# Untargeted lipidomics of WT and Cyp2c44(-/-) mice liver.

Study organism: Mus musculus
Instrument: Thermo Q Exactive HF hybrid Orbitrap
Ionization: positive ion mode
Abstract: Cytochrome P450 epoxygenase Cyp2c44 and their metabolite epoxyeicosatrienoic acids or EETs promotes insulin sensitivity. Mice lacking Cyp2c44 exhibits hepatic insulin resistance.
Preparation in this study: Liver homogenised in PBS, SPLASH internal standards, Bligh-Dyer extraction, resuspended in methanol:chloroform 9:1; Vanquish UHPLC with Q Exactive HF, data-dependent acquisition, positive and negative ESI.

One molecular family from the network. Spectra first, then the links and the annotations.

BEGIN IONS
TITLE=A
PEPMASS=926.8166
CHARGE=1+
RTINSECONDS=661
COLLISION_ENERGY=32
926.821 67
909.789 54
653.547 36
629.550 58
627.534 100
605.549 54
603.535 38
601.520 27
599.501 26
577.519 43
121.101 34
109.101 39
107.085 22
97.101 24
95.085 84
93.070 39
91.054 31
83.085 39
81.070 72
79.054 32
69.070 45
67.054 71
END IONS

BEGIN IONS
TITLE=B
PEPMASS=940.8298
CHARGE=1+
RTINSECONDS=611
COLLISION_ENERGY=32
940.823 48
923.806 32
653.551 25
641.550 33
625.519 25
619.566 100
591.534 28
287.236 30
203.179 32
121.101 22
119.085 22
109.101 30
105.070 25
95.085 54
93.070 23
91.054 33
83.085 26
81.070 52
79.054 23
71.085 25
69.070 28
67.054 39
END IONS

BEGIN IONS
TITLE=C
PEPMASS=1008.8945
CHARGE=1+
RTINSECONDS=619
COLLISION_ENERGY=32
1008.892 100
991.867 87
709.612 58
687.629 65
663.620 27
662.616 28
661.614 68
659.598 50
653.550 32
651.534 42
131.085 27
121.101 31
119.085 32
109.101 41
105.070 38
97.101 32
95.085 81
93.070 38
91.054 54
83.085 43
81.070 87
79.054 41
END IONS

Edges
A to B: +14.013, +CH2
B to C: +68.065, +C5H8

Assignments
A: [M+NH4]+ of TG 56:5, C59H104O6 (rule-based lipid annotation).
B: [M+NH4]+ of TG 57:5, C60H106O6 (rule-based lipid annotation).
C: triacylglycerol; TG 62:6; C65H114O6; [M+NH4]+.
